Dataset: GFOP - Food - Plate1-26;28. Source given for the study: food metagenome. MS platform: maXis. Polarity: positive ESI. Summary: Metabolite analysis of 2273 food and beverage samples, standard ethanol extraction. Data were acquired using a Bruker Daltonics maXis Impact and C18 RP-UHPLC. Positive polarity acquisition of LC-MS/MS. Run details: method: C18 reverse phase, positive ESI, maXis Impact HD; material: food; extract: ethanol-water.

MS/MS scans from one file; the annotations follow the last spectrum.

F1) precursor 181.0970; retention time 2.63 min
strong (>30%): 135.0914 [C8H11N2+] 109.0761 [C6H9N2+]
medium (5-30%): 108.0681 [C6H8N2+•] 136.0931 107.0591 121.0755 [C7H9N2+] 122.0834 [C7H10N2+•] 125.0701 [C6H9N2O+] 163.0853
weak (<5%): 119.0590 93.0419 133.0744 181.0980 [C9H13N2O2+ (precursor)] 134.0846
F2) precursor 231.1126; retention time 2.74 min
strong (>30%): 158.0960 [C11H12N+] 143.0725 [C10H9N+•]
medium (5-30%): 168.0806 [C12H10N+] 130.0647 [C9H8N+ indolylmethyl (quinolinium)] 157.0885 [C11H11N+•] 154.0652 [C11H8N+] 159.1003 156.0804 [C11H10N+] 144.0787 146.0597 [C9H8NO+] 118.0649 [C8H8N+] 167.0718
weak (<5%): 169.0852 188.0689
F3) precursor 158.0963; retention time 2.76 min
strong (>30%): 143.0724 [C10H9N+•]
medium (5-30%): 158.0970 [C11H12N+ (precursor)] 142.0649 [C10H8N+] 116.0610 [C9H8+•] 144.0786 115.0556 118.0626 117.0541 156.0784
F4) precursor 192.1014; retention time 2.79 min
strong (>30%): 192.1020 [C11H14NO2+ (precursor)] 150.0908 [C9H12NO+] 134.0595 [C8H8NO+]
medium (5-30%): 149.0842 [C9H11NO+•] 108.0810 [C7H10N+] 135.0399 150.1235 106.0652 [C7H8N+] 107.0745 174.0910 [C11H12NO+]
weak (<5%): 132.0798 [C9H10N+] 107.0578
F5) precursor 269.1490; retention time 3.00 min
strong (>30%): 205.1335 [C12H17N2O+] 149.1065 [C9H13N2+] 187.1225 [C12H15N2+] 269.1491 [C13H21N2O4+ (precursor)] 233.1284 [C13H17N2O2+]
medium (5-30%): 161.1069 [C10H13N2+] 148.0992 [C9H12N2+•] 195.1117 [C10H15N2O2+] 251.1398 177.1387 [C11H17N2+] 215.1179 [C13H15N2O+] 206.1359 223.1449 147.0925 [C9H11N2+]
F6) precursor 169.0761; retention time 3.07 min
strong (>30%): 169.0763 [C11H9N2+ (precursor)]
medium (5-30%): 115.0545 [C9H7+] 110.0605 142.0645 [C10H8N+]
weak (<5%): 141.0584 116.0552 152.0746 84.9596
F7) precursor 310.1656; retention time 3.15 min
strong (>30%): 251.0908 [C13H15O5+ from *CCOC(=O)C=Cc1cc(OC)c(O)c(OC)c1] 175.0391 207.0649 [C11H11O4+ from *C(=O)C=Cc1cc(OC)c(O)c(OC)c1]
medium (5-30%): 252.0942 147.0433 [C9H7O2+ coumaroyl acylium] 119.0486 [C8H7O+] 208.0694
weak (<5%): 236.0675
F8) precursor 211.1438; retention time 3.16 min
strong (>30%): 137.1067 [C8H13N2+] 136.0991 [C8H12N2+•] 161.1064 [C10H13N2+]
medium (5-30%): 149.1066 [C9H13N2+] 193.1336 [C11H17N2O+] 160.0997 [C10H12N2+•] 135.0918 [C8H11N2+] 175.1229 [C11H15N2+] 211.1453 [C11H19N2O2+ (precursor)] 122.0827 145.0758 [C9H9N2+] 150.1156 [C9H14N2+•] 121.0740 163.1213
F9) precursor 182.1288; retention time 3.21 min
strong (>30%): 138.0658 [C6H8N3O+] 153.0895 [C7H11N3O+•] 152.0814 [C7H10N3O+]
medium (5-30%): 182.1292 [C9H16N3O+ (precursor)] 126.0653 [C5H8N3O+] 139.0690 167.1053 154.0925 112.1118 [C7H14N+]
weak (<5%): 124.0872 82.0658 110.0632 124.0500
F10) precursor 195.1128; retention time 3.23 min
strong (>30%): 149.1072 [C9H13N2+] 123.0912 [C7H11N2+]
medium (5-30%): 122.0833 [C7H10N2+•] 121.0758 [C7H9N2+] 135.0915 [C8H11N2+] 136.0989 150.1107 107.0602 [C6H7N2+] 139.0861 [C7H11N2O+]
weak (<5%): 195.1129 [C10H15N2O2+ (precursor)] 177.1024 108.0688
F11) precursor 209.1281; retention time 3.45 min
strong (>30%): 161.1069 [C10H13N2+] 149.1071 [C9H13N2+]
medium (5-30%): 150.1145 [C9H14N2+•] 135.0907 [C8H11N2+] 120.0803 [C8H10N+] 146.0827 137.1075 [C8H13N2+] 163.1212 162.1078 209.1278 [C11H17N2O2+ (precursor)] 136.0983
weak (<5%): 178.1107 179.1165 134.0849
F12) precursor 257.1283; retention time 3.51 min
strong (>30%): 257.1285 [C15H17N2O2+ (precursor)] 93.0568 [C6H7N+•] 120.0686 [C7H8N2+•] 211.1231 [C14H15N2+]
medium (5-30%): 166.0737 [C8H10N2O2+•] 125.0447 229.1003 148.0648 121.0732 169.0742 147.0912 [C9H11N2+] 212.1276 108.0684 [C6H8N2+•] 149.1082
F13) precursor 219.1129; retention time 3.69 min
strong (>30%): 173.1071 [C11H13N2+] 201.1023 [C12H13N2O+]
medium (5-30%): 121.0751 [C7H9N2+] 159.0915 [C10H11N2+] 158.0834 [C10H10N2+•] 145.0758 [C9H9N2+] 132.0795 147.0920 [C9H11N2+] 117.0571 202.1046 157.0752 [C10H9N2+] 174.1095 122.0819 146.0827
F14) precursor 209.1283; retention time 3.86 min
strong (>30%): 163.1233 [C10H15N2+] 137.1075 [C8H13N2+]
medium (5-30%): 121.0752 [C7H9N2+] 148.0993 [C9H12N2+•] 135.0911 [C8H11N2+] 136.0994 [C8H12N2+•] 149.1070 [C9H13N2+] 147.0901 209.1274 [C11H17N2O2+ (precursor)] 164.1267 150.1132 122.0826
weak (<5%): 191.1200 153.1037
F15) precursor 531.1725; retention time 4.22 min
strong (>30%): 207.0648 [C11H11O4+]
medium (5-30%): 175.0381 [C10H7O3+] 208.0683 147.0434 [C9H7O2+]
weak (<5%): 85.0284 271.0624 176.0446 129.0986
F16) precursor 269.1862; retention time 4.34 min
strong (>30%): 213.1234 [C10H17N2O3+] 179.1545 [C11H19N2+] 233.1652 [C14H21N2O+] 269.1859 [C14H25N2O3+ (precursor)] 191.1539 [C12H19N2+] 205.1704 [C13H21N2+] 122.0836 [C7H10N2+•] 123.0911 [C7H11N2+]
medium (5-30%): 251.1753 [C14H23N2O2+] 135.0916 [C8H11N2+] 148.0982 178.1467 [C11H18N2+•] 147.0906 [C9H11N2+] 207.1475
F17) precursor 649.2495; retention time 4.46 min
strong (>30%): 336.1207 [C18H19NNaO4+] 333.0631
medium (5-30%): 337.1188 334.0639 338.1212
weak (<5%): 335.0619 336.0570
F18) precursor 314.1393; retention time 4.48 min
strong (>30%): 177.0544 [C10H9O3+ feruloyl acylium] 145.0279 [C9H5O2+] 121.0646 [C8H9O+ from *CCc1ccc(O)cc1]
medium (5-30%): 117.0330 [C8H5O+] 149.0598 [C9H9O2+ from *C=Cc1ccc(O)c(OC)c1] 178.0575 103.0539 [C8H7+] 146.0316 93.0699 [C7H9+] 122.0678 91.0544 [C7H7+ benzyl/tropylium]
weak (<5%): 156.0765 314.1410 [C18H20NO4+ (precursor)] 105.0440
F19) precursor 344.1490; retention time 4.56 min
strong (>30%): 177.0547 [C10H9O3+] 145.0285 [C9H5O2+]
medium (5-30%): 151.0763 149.0613 117.0338 [C8H5O+] 178.0603 119.0506 89.0382 146.0310
weak (<5%): 152.0768 342.1313
F20) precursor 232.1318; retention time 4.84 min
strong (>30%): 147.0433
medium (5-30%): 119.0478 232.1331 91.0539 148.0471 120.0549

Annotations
F1 (181.0970): Ion formula C9H13N2O2+; adduct and structure open.
F2 (231.1126): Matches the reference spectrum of Tetrahydroharman-3-carboxylic acid. Formula C13H14N2O2, ion [M+H]+, structure [nH]1c2c(c3ccccc13)CC(C(=O)O)NC2C.
F3 (158.0963): Ion formula C11H12N+; adduct and structure open. May be an in-source fragment.
F4 (192.1014): Ion formula C11H14NO2+; adduct and structure open.
F5 (269.1490): Ion C13H21N2O4+, likely [M+H]+ of C13H20N2O4; structure open.
F6 (169.0761): Ion C11H9N2+, likely [M+H]+ of C11H8N2; structure open.
Structure candidates for C11H8N2 [M+H]+, most likely first: Norharman, c1ccc2c(c1)[nH]c1cnccc12: 0.13 | other: 0.87
F7 (310.1656): Sinapine, C16H24NO5, [M]+, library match (level 2). SMILES COc1cc(C=CC(=O)OCC[N+](C)(C)C)cc(OC)c1O
F8 (211.1438): Ion C11H19N2O2+, likely [M+H]+ of C11H18N2O2; structure open.
F9 (182.1288): Ion C9H16N3O+, likely [M+H]+ of C9H15N3O; structure open.
F10 (195.1128): Ion formula C10H15N2O2+; adduct and structure open.
F11 (209.1281): Ion formula C11H17N2O2+; adduct and structure open.
F12 (257.1283): Ion formula C15H17N2O2+; adduct and structure open.
F13 (219.1129): Ion C12H15N2O2+, likely [M+H]+ of C12H14N2O2; structure open.
Structure candidates for C12H14N2O2 [M+H]+, most likely first: [5-[(3,6-dimethylpyrazin-2-yl)methyl]furan-2-yl]methanol, Cc1cnc(C)c(Cc2ccc(CO)o2)n1: 0.06 | [5-[(3,5-dimethylpyrazin-2-yl)methyl]furan-2-yl]methanol, Cc1cnc(Cc2ccc(CO)o2)c(C)n1: 0.05 | other: 0.89
F14 (209.1283): Ion formula C11H17N2O2+; adduct and structure open.
F15 (531.1725): Ion formula C23H31O14+; adduct and structure open.
F16 (269.1862): Ion C14H25N2O3+, likely [M+H]+ of C14H24N2O3; structure open.
F17 (649.2495): Ion formula C36H38N2NaO8+; adduct and structure open.
F18 (314.1393): feruloyltyramine, C18H19NO4, [M+H]+, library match (level 2). SMILES c1cc(CCNC(=O)C=Cc2ccc(O)c(OC)c2)ccc1O
F19 (344.1490): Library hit: n-feruloyl-3-methoxytyramine; C19H21NO5; [M+H]+; COc1cc(C=CC(O)=NCCc2ccc(O)c(OC)c2)ccc1O.
F20 (232.1318): Not annotated.
